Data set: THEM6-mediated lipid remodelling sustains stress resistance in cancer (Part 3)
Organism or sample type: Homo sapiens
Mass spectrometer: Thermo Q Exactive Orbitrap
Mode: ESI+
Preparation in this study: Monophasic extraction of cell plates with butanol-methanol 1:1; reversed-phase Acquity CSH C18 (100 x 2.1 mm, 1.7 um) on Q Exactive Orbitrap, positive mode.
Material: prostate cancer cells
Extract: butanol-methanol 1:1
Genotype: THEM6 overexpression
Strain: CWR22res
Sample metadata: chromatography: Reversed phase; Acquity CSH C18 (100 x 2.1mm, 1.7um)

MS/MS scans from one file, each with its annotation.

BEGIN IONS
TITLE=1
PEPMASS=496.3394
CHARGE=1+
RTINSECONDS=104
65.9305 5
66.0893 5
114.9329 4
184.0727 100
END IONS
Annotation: Ion formula C24H51NO7P+; adduct and structure open. (p = 0.98).
Annotated peaks: m/z 184.0727 C5H15NO4P+

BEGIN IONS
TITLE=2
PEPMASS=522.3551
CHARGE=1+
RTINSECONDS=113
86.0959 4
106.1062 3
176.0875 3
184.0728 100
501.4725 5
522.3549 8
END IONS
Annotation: Ion formula C26H53NO7P+; adduct and structure open. (p = 0.98).
Annotated peaks: m/z 86.0959 C5H12N+ | m/z 184.0728 C5H15NO4P+ | m/z 522.3549 precursor

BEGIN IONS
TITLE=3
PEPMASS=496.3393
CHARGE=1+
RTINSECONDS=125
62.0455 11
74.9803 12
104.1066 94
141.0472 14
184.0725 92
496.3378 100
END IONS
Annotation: [M+H]+ of LPC 16:0, C24H50NO7P (rule-based lipid annotation). Branching and the place of the chain on the backbone are not determined.
Annotated peaks: m/z 104.1066 C5H14NO+ | m/z 184.0725 C5H15NO4P+ | m/z 496.3378 precursor

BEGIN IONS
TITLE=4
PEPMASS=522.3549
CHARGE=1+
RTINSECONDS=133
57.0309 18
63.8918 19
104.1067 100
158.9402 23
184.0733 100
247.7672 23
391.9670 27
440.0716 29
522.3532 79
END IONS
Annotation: Fragments are those of a lysophosphatidylcholine. Mass fits LPC 18:1, C26H52NO7P, as [M+H]+.
Annotated peaks: m/z 104.1067 C5H14NO+ | m/z 184.0733 C5H15NO4P+ | m/z 522.3532 precursor

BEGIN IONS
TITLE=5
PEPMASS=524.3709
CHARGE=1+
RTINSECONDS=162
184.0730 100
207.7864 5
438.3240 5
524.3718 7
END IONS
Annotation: Ion formula C26H55NO7P+; adduct and structure open. Likely class: Glycerophospholipids. (p = 1.00).
Annotated peaks: m/z 184.0730 C5H15NO4P+ | m/z 524.3718 precursor

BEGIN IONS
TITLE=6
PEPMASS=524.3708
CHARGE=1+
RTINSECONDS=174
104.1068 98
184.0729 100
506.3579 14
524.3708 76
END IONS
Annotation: Ion formula C26H55NO7P+; adduct and structure open. (p = 1.00).
Annotated peaks: m/z 104.1068 C5H14NO+ | m/z 184.0729 C5H15NO4P+ | m/z 506.3579 C26H53NO6P+ (loss of H2O) | m/z 524.3708 precursor

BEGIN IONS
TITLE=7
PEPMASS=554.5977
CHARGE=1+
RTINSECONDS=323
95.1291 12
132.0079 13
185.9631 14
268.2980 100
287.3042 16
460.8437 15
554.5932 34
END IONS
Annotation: Unassigned.

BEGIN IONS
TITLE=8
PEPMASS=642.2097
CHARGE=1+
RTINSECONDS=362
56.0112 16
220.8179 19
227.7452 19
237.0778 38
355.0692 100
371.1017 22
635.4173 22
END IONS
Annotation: No confident match or formula.

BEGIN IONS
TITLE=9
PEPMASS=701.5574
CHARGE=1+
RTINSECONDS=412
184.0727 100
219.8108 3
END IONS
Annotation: [M+H]+ of SM 34:2;O2, C39H77N2O6P (rule-based lipid annotation). Sum composition; the individual chains are not resolved.
Annotated peaks: m/z 184.0727 C5H15NO4P+

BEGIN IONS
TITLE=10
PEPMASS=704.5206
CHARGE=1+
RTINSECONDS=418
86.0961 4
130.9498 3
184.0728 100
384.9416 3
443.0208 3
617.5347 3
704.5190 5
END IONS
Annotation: Lipid: PC 30:1 (C38H74NO8P, [M+H]+).
Annotated peaks: m/z 184.0728 C5H15NO4P+ | m/z 704.5190 precursor

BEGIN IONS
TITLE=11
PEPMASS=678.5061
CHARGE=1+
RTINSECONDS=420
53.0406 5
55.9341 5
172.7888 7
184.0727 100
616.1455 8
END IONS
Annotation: Level 3: PC 28:0 | C36H72NO8P | [M+H]+.
Annotated peaks: m/z 184.0727 C5H15NO4P+

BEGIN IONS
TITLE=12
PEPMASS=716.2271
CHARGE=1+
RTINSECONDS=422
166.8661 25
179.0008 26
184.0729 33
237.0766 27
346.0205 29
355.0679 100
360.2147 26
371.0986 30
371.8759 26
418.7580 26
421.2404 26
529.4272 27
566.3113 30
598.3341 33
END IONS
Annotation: Not annotated.

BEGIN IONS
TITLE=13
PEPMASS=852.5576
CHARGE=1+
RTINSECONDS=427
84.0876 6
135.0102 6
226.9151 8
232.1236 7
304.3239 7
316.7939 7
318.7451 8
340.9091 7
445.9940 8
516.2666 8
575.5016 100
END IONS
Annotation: phosphatidylinositol; PI 34:2; C43H79O13P; [M+NH4]+.
Annotated peaks: m/z 575.5016 C37H67O4+

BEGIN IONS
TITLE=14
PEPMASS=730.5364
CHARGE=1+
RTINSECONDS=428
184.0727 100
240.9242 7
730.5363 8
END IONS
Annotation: phosphatidylcholine; PC 32:2; C40H76NO8P; [M+H]+.
Annotated peaks: m/z 184.0727 C5H15NO4P+ | m/z 730.5363 precursor

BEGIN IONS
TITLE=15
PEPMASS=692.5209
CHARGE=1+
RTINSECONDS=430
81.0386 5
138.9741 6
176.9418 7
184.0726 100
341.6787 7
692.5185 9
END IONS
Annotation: phosphatidylcholine; PC 29:0; C37H74NO8P; [M+H]+.
Annotated peaks: m/z 184.0726 C5H15NO4P+ | m/z 692.5185 precursor

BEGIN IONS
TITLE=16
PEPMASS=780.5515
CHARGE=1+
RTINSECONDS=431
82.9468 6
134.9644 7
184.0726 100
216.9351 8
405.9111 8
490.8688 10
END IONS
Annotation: Fragments are those of a phosphatidylcholine. Mass fits PC 36:5, C44H78NO8P, as [M+H]+.
Annotated peaks: m/z 184.0726 C5H15NO4P+

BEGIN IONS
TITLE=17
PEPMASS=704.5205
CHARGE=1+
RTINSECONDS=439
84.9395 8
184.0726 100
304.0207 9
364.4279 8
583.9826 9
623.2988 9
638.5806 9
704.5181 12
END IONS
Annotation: Level 3: PC 30:1 | C38H74NO8P | [M+H]+.
Annotated peaks: m/z 184.0726 C5H15NO4P+ | m/z 704.5181 precursor

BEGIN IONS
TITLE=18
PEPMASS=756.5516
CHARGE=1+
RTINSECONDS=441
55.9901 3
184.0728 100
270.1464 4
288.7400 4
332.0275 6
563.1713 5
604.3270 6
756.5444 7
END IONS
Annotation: Level 3: PC 34:3 | C42H78NO8P | [M+H]+.
Annotated peaks: m/z 184.0728 C5H15NO4P+ | m/z 270.1464 C10H25NO5P+ | m/z 756.5444 precursor

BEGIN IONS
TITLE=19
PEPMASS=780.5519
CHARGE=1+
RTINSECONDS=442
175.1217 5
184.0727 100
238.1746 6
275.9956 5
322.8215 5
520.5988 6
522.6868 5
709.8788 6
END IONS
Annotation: Fragments are those of a phosphatidylcholine. Mass fits PC 36:5, C44H78NO8P, as [M+H]+.
Annotated peaks: m/z 184.0727 C5H15NO4P+

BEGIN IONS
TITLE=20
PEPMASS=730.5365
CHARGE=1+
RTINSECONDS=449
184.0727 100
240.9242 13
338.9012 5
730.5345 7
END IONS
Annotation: Lipid: PC 32:2 (C40H76NO8P, [M+H]+). Sum composition; the individual chains are not resolved.
Annotated peaks: m/z 184.0727 C5H15NO4P+ | m/z 730.5345 precursor

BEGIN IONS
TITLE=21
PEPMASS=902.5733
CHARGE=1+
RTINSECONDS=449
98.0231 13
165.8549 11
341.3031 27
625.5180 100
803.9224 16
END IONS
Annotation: Lipid: PI 38:5 (C47H81O13P, [M+NH4]+).
Annotated peaks: m/z 98.0231 C4H4NO2+ | m/z 341.3031 C21H41O3+ | m/z 625.5180 C41H69O4+

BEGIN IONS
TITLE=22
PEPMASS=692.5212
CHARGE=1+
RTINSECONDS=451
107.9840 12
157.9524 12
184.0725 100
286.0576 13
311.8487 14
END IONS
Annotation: Level 3: PC 29:0 | C37H74NO8P | [M+H]+.
Annotated peaks: m/z 107.9840 CH3NO3P+ | m/z 184.0725 C5H15NO4P+

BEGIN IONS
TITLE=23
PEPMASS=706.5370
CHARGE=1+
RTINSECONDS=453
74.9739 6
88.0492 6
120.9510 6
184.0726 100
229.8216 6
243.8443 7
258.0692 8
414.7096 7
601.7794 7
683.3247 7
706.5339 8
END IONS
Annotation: [M+H]+ of PC 30:0, C38H76NO8P (rule-based lipid annotation).
Annotated peaks: m/z 184.0726 C5H15NO4P+ | m/z 706.5339 precursor

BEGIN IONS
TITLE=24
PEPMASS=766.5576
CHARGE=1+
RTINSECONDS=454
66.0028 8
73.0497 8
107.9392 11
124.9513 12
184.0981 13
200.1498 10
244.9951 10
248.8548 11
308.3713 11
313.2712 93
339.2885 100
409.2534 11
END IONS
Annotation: Ion C40H81NO10P+, likely [M+NH4]+ of C40H77O10P; structure open. Likely class: Glycerophospholipids. (p = 0.96).
Annotated peaks: m/z 313.2712 C19H37O3+ | m/z 339.2885 C21H39O3+

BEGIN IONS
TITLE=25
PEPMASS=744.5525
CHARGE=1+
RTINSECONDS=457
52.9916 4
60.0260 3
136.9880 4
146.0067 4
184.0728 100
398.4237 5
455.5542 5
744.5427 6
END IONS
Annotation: Ion formula C41H79NO8P+; adduct and structure open. Likely class: Glycerophospholipids. (p = 0.90).
Annotated peaks: m/z 184.0728 C5H15NO4P+ | m/z 744.5427 precursor

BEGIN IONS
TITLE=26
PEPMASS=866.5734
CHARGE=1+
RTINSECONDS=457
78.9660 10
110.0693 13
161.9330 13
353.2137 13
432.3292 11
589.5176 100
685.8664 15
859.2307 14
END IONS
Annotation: PI 35:2, C44H81O13P, [M+NH4]+; phosphatidylinositol by its class-specific fragments.
Annotated peaks: m/z 353.2137 C26H27N+• | m/z 432.3292 C23H46NO6+ | m/z 589.5176 C38H69O4+

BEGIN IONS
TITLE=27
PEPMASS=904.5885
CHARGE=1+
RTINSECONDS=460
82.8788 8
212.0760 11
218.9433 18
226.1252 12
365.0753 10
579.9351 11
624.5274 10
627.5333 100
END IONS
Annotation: phosphatidylinositol; PI 38:4; C47H83O13P; [M+NH4]+.
Annotated peaks: m/z 212.0760 C6H14NO7+ | m/z 627.5333 C41H71O4+

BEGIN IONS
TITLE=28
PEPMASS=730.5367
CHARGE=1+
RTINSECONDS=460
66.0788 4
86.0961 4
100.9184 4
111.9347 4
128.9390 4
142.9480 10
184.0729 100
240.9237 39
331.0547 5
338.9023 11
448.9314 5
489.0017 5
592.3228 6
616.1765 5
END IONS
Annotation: Lipid: PC 32:2 (C40H76NO8P, [M+H]+).
Annotated peaks: m/z 86.0961 C5H12N+ | m/z 184.0729 C5H15NO4P+

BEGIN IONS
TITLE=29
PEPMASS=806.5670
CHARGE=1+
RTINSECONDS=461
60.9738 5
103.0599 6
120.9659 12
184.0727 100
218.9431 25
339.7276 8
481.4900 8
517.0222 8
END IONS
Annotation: Fragments are those of a phosphatidylcholine. Mass fits PC 38:6, C46H80NO8P, as [M+H]+.
Annotated peaks: m/z 184.0727 C5H15NO4P+

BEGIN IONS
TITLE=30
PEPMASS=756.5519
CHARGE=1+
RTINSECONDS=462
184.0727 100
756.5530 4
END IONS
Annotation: PC 34:3, C42H78NO8P, [M+H]+; phosphatidylcholine by its class-specific fragments.
Annotated peaks: m/z 184.0727 C5H15NO4P+ | m/z 756.5530 precursor

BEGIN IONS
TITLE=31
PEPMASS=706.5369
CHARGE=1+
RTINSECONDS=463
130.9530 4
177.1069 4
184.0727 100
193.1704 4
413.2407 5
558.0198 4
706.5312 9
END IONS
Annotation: [M+H]+ of PC 30:0, C38H76NO8P (rule-based lipid annotation).
Annotated peaks: m/z 184.0727 C5H15NO4P+ | m/z 706.5312 precursor

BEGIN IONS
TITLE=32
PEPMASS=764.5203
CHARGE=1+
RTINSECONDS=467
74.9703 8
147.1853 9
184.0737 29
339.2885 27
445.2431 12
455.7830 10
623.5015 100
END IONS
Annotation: Ion formula C43H75NO8P+; adduct and structure open. (p = 0.99).
Annotated peaks: m/z 184.0737 C5H15NO4P+ | m/z 339.2885 C21H39O3+ | m/z 623.5015 C41H67O4+

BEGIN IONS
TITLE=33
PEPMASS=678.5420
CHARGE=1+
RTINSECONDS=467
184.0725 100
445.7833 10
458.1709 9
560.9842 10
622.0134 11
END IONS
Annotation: ether phosphatidylcholine; PC O-29:0; C37H76NO7P; [M+H]+.
Annotated peaks: m/z 184.0725 C5H15NO4P+
